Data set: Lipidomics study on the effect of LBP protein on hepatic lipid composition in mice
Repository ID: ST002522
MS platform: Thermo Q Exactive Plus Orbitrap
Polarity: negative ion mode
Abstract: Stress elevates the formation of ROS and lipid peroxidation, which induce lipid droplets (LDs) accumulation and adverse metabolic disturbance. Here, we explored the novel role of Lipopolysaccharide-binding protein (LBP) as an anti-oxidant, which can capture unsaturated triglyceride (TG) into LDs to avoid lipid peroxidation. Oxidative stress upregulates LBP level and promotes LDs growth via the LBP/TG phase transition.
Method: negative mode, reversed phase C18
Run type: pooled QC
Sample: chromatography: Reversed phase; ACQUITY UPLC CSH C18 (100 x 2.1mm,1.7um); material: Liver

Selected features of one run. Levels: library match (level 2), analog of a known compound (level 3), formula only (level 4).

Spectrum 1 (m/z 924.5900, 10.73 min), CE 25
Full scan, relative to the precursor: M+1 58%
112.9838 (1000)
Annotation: Composition C48H88NNaO12P-; not identified further. Another ion of the same compound would help confirm this.
Peak formulas, by exact mass: 112.9838: C2H2NaO4-

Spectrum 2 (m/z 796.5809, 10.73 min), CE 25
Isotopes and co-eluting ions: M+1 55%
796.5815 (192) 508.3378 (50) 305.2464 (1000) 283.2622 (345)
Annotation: C45H83NO8P-; most likely C45H84NO8P as [M-H]-. No structure assigned.
Candidates for C45H84NO8P [M-H]-, with the chance of each: CCCCCCCCC=CCC=CCC=CCCCC(=O)OC(COC(=O)CCCCCCCCCCCCCCCCC)COP(=O)(O)OCCN(C)C 0.22; CCCCCCCCC=CCC=CCC=CCCCC(=O)OCC(COP(=O)(O)OCCN(C)C)OC(=O)CCCCCCCCCCCCCCCCC 0.06; none of these 0.72
Peak formulas, by exact mass: 283.2622: C18H35O2-; 305.2464: C20H33O2-; 508.3378: C25H51NO7P-; 796.5815: C45H83NO8P- (precursor)

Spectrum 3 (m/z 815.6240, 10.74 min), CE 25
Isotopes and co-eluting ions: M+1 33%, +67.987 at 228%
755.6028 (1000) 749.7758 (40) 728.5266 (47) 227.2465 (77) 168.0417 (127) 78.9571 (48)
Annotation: [M+HCOO]- of SM 39:2;O2, C44H87N2O6P (rule-based lipid annotation). Only the total of carbons and double bonds is known.
Peak formulas, by exact mass: 168.0417: C4H11NO4P-; 755.6028: C43H84N2O6P- loss of C2H4O2

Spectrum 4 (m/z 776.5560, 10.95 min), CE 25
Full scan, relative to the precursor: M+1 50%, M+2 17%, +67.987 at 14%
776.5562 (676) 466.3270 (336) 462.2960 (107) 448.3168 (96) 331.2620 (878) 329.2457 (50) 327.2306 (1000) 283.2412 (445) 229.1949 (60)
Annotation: [M-H]- of C45H80NO7P. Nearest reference: PE O-40:6; the fit is partial. Sum composition; the individual chains are not resolved.
Peak formulas, by exact mass: 229.1949: C17H25-; 283.2412: C21H31-; 327.2306: C22H31O2-; 329.2457: C22H33O2-; 331.2620: C22H35O2-; 448.3168: C23H47NO5P-; 466.3270: C23H49NO6P-; 776.5562: C45H79NO7P- (precursor)

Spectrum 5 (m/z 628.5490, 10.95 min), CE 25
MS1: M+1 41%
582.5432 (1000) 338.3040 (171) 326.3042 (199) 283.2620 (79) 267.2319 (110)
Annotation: Composition C37H74NO6-; not identified further. Likely class: Sphingolipids.
Peak formulas, by exact mass: 283.2620: C18H35O2-; 326.3042: C20H40NO2-; 338.3040: C21H40NO2-; 582.5432: C36H72NO4- loss of CH2O2

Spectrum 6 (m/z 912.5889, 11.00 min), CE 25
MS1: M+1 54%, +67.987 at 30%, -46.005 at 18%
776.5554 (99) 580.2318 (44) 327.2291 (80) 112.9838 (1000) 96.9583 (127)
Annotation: Composition C47H88NNaO12P-; not identified further. Another ion of the same compound would help confirm this.
Peak formulas, by exact mass: 112.9838: C2H2NaO4-; 327.2291: C15H36O5P-; 776.5554: C45H79NO7P-

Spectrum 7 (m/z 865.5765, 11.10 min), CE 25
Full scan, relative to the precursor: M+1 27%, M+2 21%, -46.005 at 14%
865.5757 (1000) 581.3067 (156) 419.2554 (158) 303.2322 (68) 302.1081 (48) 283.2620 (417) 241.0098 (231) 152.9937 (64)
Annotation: PI 18:0_18:0, C45H87O13P, [M-H]-; phosphatidylinositol by its class-specific fragments.
Peak formulas, by exact mass: 152.9937: C3H6O5P-; 241.0098: C6H10O8P-; 283.2620: C18H35O2-; 302.1081: C24H14-•; 419.2554: C28H35O3-; 581.3067: C27H50O11P-; 865.5757: C45H86O13P- (precursor)

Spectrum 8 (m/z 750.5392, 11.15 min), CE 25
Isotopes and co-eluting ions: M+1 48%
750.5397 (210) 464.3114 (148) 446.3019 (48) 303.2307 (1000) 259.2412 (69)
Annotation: Composition C43H77NO7P-; not identified further.
Peak formulas, by exact mass: 259.2412: C19H31-; 303.2307: C20H31O2-; 446.3019: C23H45NO5P-; 464.3114: C23H47NO6P-; 750.5397: C43H77NO7P- (precursor)

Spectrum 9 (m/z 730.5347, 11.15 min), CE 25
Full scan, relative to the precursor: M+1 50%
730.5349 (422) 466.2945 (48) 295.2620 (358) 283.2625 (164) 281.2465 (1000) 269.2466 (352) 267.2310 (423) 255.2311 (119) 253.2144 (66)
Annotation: Lipid: PE 35:1 (C40H78NO8P, [M-H]-). Only the total of carbons and double bonds is known.
Peak formulas, by exact mass: 253.2144: C16H29O2-; 255.2311: C16H31O2-; 267.2310: C17H31O2-; 269.2466: C17H33O2-; 281.2465: C18H33O2-; 283.2625: C18H35O2-; 295.2620: C19H35O2-; 730.5349: C40H77NO8P- (precursor)

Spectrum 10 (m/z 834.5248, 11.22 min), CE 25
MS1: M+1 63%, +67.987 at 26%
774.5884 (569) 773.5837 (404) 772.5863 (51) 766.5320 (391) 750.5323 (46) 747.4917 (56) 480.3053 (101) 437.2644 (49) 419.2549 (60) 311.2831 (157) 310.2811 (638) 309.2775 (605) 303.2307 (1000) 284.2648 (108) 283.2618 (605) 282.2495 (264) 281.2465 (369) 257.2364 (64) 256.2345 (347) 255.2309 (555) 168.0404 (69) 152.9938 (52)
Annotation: phosphatidylserine; PS 40:6; C46H78NO10P; [M-H]-. Sum composition; the individual chains are not resolved.
Peak formulas, by exact mass: 152.9938: C3H6O5P-; 255.2309: C16H31O2-; 281.2465: C18H33O2-; 283.2618: C18H35O2-; 303.2307: C20H31O2-; 309.2775: C20H37O2-; 437.2644: C21H42O7P-; 480.3053: C23H47NO7P-; 747.4917: C43H72O8P- loss of C3H5NO2

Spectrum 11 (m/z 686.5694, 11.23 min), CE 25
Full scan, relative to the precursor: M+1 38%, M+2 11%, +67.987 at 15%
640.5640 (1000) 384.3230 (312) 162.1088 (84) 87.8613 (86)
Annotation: Composition C43H76NO5-; not identified further.
Peak formulas, by exact mass: 640.5640: C42H74NO3- loss of CH2O2

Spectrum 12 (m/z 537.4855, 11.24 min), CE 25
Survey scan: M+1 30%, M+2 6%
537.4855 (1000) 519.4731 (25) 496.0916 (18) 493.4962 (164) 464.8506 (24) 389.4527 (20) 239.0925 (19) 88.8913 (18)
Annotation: Composition C34H65O4-; not identified further.
Candidates for C34H66O4 [M-H]-, with the chance of each: 2,5-di(tetradecyl)hexanedioic acid, CCCCCCCCCCCCCCC(CCC(CCCCCCCCCCCCCC)C(=O)O)C(=O)O 0.09; 4,5-Ditridecyl-octanedioic acid, CCCCCCCCCCCCCC(CCC(=O)O)C(CCCCCCCCCCCCC)CCC(=O)O 0.07; 2-hexadecyl-3-tetradecylbutanedioic acid, CCCCCCCCCCCCCCCCC(C(=O)O)C(CCCCCCCCCCCCCC)C(=O)O 0.05; 2-decyl-3-icosylbutanedioic acid, CCCCCCCCCCCCCCCCCCCCC(C(=O)O)C(CCCCCCCCCC)C(=O)O 0.05; none of these 0.74
Peak formulas, by exact mass: 493.4962: C33H65O2- loss of CO2; 519.4731: C34H63O3- loss of H2O; 537.4855: C34H65O4- (precursor)
